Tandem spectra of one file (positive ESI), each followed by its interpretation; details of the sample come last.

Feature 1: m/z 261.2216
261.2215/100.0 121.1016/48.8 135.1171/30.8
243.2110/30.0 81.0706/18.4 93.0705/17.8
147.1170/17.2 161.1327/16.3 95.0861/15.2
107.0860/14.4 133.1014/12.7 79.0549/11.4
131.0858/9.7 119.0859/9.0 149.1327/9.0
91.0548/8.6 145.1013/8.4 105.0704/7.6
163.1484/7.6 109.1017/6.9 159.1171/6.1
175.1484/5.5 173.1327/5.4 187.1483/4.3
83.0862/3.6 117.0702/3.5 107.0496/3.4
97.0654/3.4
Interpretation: Composition C18H29O+; not identified further. Retention 428 s.
Peaks:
79.0549 C6H7+
81.0706 C6H9+
83.0862 C6H11+
91.0548 C7H7+
93.0705 C7H9+
95.0861 C7H11+
97.0654 C6H9O+
105.0704 C8H9+
107.0496 C7H7O+
107.0860 C8H11+
109.1017 C8H13+
117.0702 C9H9+
119.0859 C9H11+
131.0858 C10H11+
133.1014 C10H13+
135.1171 C10H15+
145.1013 C11H13+
147.1170 C11H15+
149.1327 C11H17+
159.1171 C12H15+
161.1327 C12H17+
163.1484 C12H19+
173.1327 C13H17+
175.1484 C13H19+
187.1483 C14H19+
243.2110 C18H27+
261.2215 precursor

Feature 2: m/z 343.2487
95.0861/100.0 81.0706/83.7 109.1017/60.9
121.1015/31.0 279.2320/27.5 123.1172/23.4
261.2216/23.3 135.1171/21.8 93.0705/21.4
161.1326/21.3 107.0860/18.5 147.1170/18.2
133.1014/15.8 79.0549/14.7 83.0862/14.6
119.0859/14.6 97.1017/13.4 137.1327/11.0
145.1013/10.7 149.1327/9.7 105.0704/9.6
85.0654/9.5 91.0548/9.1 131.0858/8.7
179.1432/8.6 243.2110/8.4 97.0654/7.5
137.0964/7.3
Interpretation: Composition C19H35O5+; not identified further. Retention 419 s.
Peaks:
79.0549 C6H7+
81.0706 C6H9+
83.0862 C6H11+
85.0654 C5H9O+
91.0548 C7H7+
93.0705 C7H9+
95.0861 C7H11+
97.0654 C6H9O+
97.1017 C7H13+
105.0704 C8H9+
107.0860 C8H11+
109.1017 C8H13+
119.0859 C9H11+
123.1172 C9H15+
131.0858 C10H11+
133.1014 C10H13+
135.1171 C10H15+
137.0964 C9H13O+
137.1327 C10H17+
145.1013 C11H13+
147.1170 C11H15+
149.1327 C11H17+
161.1326 C12H17+
179.1432 C12H19O+
243.2110 C18H27+
261.2216 C18H29O+
279.2320 C18H31O2+

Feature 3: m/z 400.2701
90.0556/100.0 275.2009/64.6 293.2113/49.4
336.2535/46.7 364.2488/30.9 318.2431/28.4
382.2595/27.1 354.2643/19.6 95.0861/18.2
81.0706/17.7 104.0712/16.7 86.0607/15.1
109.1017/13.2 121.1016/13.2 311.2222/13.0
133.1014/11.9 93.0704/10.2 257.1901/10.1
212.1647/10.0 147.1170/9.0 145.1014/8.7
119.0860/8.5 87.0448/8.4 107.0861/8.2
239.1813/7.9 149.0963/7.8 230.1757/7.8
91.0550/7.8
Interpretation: Likely formula C21H37NO6 ([M+H]+, ion C21H38NO6+). Retention 425 s.
Possible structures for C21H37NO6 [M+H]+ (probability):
CC(NC(=O)CCCCCCCC1OC1CCCCCCCC(=O)O)C(=O)O (in silico) (10%)
other (90%)
Peaks:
81.0706 C6H9+
86.0607 C4H8NO+
87.0448 C4H7O2+
90.0556 C3H8NO2+
91.0550 C7H7+
93.0704 C7H9+
95.0861 C7H11+
104.0712 C4H10NO2+
107.0861 C8H11+
109.1017 C8H13+
119.0860 C9H11+
133.1014 C10H13+
145.1014 C11H13+
147.1170 C11H15+
149.0963 C10H13O+
212.1647 C12H22NO2+
230.1757 C12H24NO3+
257.1901 C18H25O+
275.2009 C18H27O2+
293.2113 C18H29O3+
311.2222 C18H31O4+
318.2431 C20H32NO2+
336.2535 C20H34NO3+
354.2643 C20H36NO4+
364.2488 C21H34NO4+
382.2595 C21H36NO5+

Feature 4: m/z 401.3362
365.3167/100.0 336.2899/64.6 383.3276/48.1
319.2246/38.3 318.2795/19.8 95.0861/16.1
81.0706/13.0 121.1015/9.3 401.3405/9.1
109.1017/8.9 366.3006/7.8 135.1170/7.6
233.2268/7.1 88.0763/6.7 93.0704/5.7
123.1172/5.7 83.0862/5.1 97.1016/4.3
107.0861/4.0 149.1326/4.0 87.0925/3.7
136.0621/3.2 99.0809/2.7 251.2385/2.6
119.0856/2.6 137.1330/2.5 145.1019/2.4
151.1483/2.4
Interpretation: Composition C22H45N2O4+; not identified further. Retention 428 s.
Peaks:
81.0706 C6H9+
83.0862 C6H11+
88.0763 C4H10NO+
93.0704 C7H9+
95.0861 C7H11+
97.1016 C7H13+
107.0861 C8H11+
109.1017 C8H13+
123.1172 C9H15+
135.1170 C10H15+
318.2795 C21H36NO+
336.2899 C21H38NO2+
365.3167 C22H41N2O2+
366.3006 C22H40NO3+
383.3276 C22H43N2O3+
401.3405 precursor

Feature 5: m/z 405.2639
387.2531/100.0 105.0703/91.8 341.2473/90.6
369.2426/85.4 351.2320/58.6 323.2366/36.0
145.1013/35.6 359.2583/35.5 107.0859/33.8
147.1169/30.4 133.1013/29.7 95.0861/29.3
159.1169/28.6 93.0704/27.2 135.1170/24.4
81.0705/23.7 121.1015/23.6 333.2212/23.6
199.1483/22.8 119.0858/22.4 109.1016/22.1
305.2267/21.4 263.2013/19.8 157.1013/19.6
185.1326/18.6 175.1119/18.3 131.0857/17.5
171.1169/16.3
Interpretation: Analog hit: cholic acid | CC(CCC(=O)O)C1CCC2C3C(O)CC4CC(O)CCC4(C)C3CC(O)C12C | [M+H-H2O]+ | delta +13.9793 | +O -H2. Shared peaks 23, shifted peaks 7. That gives C24H37O5+. The link is tentative. Retention 428 s.
Peaks:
81.0705 C6H9+
93.0704 C7H9+
95.0861 C7H11+
105.0703 C8H9+
107.0859 C8H11+
109.1016 C8H13+
119.0858 C9H11+
131.0857 C10H11+
133.1013 C10H13+
135.1170 C10H15+
145.1013 C11H13+
147.1169 C11H15+
157.1013 C12H13+
159.1169 C12H15+
171.1169 C13H15+
175.1119 C12H15O+
185.1326 C14H17+
199.1483 C15H19+
323.2366 C23H31O+
351.2320 C24H31O2+
369.2426 C24H33O3+
387.2531 C24H35O4+

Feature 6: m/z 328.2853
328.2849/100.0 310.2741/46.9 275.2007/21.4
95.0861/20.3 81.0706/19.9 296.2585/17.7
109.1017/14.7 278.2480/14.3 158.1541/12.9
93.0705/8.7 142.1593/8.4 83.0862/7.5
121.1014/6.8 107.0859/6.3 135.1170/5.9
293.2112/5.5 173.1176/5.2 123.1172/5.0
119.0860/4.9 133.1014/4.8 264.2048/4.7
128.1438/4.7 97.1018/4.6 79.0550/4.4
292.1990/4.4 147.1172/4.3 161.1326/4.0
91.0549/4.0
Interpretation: Composition C19H38NO3+; not identified further. Retention 421 s.
Peaks:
79.0550 C6H7+
81.0706 C6H9+
83.0862 C6H11+
91.0549 C7H7+
93.0705 C7H9+
95.0861 C7H11+
97.1018 C7H13+
107.0859 C8H11+
109.1017 C8H13+
119.0860 C9H11+
123.1172 C9H15+
133.1014 C10H13+
135.1170 C10H15+
147.1172 C11H15+
158.1541 C9H20NO+
161.1326 C12H17+
173.1176 C9H17O3+
278.2480 C18H32NO+
296.2585 C18H34NO2+
310.2741 C19H36NO2+
328.2849 precursor

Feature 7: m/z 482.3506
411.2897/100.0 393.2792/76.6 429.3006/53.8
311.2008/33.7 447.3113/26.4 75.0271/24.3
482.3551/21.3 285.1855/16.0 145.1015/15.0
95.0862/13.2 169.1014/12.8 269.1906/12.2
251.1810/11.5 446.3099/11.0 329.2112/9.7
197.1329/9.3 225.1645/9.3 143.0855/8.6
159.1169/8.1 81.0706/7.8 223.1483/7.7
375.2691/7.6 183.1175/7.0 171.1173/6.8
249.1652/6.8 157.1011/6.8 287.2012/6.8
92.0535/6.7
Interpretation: Likely formula C27H44O6 ([M+NH4]+, ion C27H48NO6+). Class: Steroids and steroid derivatives. Retention 418 s.
Peaks:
81.0706 C6H9+
95.0862 C7H11+
143.0855 C11H11+
145.1015 C11H13+
157.1011 C12H13+
159.1169 C12H15+
169.1014 C13H13+
171.1173 C13H15+
183.1175 C14H15+
197.1329 C15H17+
223.1483 C17H19+
225.1645 C17H21+
249.1652 C19H21+
251.1810 C19H23+
393.2792 C27H37O2+
411.2897 C27H39O3+
429.3006 C27H41O4+
447.3113 C27H43O5+

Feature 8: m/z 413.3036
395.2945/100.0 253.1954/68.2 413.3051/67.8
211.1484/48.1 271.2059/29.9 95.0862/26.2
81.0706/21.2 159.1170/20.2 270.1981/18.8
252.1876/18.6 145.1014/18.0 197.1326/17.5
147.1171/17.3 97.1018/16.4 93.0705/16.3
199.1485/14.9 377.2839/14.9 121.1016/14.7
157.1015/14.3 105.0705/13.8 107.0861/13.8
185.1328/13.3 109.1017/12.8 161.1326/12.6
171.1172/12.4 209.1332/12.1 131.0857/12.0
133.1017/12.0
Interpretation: Composition C27H41O3+; not identified further. Class: Steroids and steroid derivatives. Retention 420 s.
Peaks:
81.0706 C6H9+
93.0705 C7H9+
95.0862 C7H11+
97.1018 C7H13+
105.0705 C8H9+
107.0861 C8H11+
109.1017 C8H13+
131.0857 C10H11+
133.1017 C10H13+
145.1014 C11H13+
147.1171 C11H15+
157.1015 C12H13+
159.1170 C12H15+
161.1326 C12H17+
171.1172 C13H15+
185.1328 C14H17+
197.1326 C15H17+
199.1485 C15H19+
209.1332 C16H17+
211.1484 C16H19+
252.1876 C19H24+•
253.1954 C19H25+
270.1981 C19H26O+•
271.2059 C19H27O+
377.2839 C27H37O+
395.2945 C27H39O2+
413.3051 precursor

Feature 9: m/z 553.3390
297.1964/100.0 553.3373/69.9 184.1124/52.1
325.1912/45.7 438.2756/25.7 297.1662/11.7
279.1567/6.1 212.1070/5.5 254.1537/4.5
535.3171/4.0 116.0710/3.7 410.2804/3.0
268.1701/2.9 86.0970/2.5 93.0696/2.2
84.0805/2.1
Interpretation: Not annotated. Retention 424 s.

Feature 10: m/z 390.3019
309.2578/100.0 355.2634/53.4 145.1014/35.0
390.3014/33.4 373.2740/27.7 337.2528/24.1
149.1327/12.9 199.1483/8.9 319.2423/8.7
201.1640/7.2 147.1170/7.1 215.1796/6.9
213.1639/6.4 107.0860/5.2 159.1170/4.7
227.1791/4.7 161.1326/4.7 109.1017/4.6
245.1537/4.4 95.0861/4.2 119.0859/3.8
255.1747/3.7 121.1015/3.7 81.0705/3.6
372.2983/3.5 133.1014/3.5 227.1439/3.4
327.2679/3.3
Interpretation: Composition C24H40NO3+; not identified further. Retention 430 s.
Possible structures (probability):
CC(CCC(=O)O)C1CCC2C3=CCC4CCCCC4(C)C3CC(=O)C21C as [M+NH4]+ (in silico) (7%)
CC(CCC(=O)O)C1CCC2C3CCC4CC(N)CCC4(C)C3CC(=O)C12C as [M+H]+ (in silico) (3%)
other (90%)
Peaks:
95.0861 C7H11+
107.0860 C8H11+
109.1017 C8H13+
145.1014 C11H13+
147.1170 C11H15+
149.1327 C11H17+
159.1170 C12H15+
161.1326 C12H17+
199.1483 C15H19+
201.1640 C15H21+
213.1639 C16H21+
215.1796 C16H23+
227.1791 C17H23+
245.1537 C16H21O2+
309.2578 C23H33+
319.2423 C24H31+
337.2528 C24H33O+
355.2634 C24H35O2+
373.2740 C24H37O3+
390.3014 precursor

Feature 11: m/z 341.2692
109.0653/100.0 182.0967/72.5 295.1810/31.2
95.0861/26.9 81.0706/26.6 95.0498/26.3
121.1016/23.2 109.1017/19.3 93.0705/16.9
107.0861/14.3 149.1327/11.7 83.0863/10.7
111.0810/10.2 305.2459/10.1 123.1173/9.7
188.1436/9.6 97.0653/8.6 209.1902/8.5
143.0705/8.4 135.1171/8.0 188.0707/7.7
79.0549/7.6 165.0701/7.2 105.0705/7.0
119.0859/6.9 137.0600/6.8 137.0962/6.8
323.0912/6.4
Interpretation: Composition C20H37O4+; not identified further. Retention 424 s.
Peaks:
79.0549 C6H7+
81.0706 C6H9+
83.0863 C6H11+
93.0705 C7H9+
95.0498 C6H7O+
95.0861 C7H11+
97.0653 C6H9O+
105.0705 C8H9+
107.0861 C8H11+
109.0653 C7H9O+
109.1017 C8H13+
111.0810 C7H11O+
119.0859 C9H11+
123.1173 C9H15+
135.1171 C10H15+
137.0600 C8H9O2+
137.0962 C9H13O+
143.0705 C7H11O3+
149.1327 C11H17+
209.1902 C14H25O+

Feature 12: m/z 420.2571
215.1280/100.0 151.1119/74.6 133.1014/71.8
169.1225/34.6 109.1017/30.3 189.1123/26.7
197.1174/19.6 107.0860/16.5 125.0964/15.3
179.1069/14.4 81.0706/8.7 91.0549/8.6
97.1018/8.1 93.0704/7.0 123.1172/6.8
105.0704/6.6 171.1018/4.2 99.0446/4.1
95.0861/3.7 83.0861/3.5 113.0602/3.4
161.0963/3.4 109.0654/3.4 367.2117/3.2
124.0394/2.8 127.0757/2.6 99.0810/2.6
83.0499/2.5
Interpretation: Likely formula C20H34O8 ([M+NH4]+, ion C20H38NO8+). Retention 421 s.
Peaks:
81.0706 C6H9+
91.0549 C7H7+
93.0704 C7H9+
97.1018 C7H13+
99.0446 C5H7O2+
105.0704 C8H9+
107.0860 C8H11+
109.1017 C8H13+
123.1172 C9H15+
125.0964 C8H13O+
133.1014 C10H13+
151.1119 C10H15O+
169.1225 C10H17O2+
171.1018 C9H15O3+
179.1069 C11H15O2+
189.1123 C9H17O4+
197.1174 C11H17O3+
215.1280 C11H19O4+

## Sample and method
Source: Mus musculus
MS platform: Q Exactive
Study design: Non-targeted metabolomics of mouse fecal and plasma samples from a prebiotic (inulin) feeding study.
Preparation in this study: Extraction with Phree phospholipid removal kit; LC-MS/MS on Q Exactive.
Treatment: inulin prebiotic
Material: feces
Extract: Phree phospholipid removal kit
Project: Plasma and Fecal Samples
MassIVE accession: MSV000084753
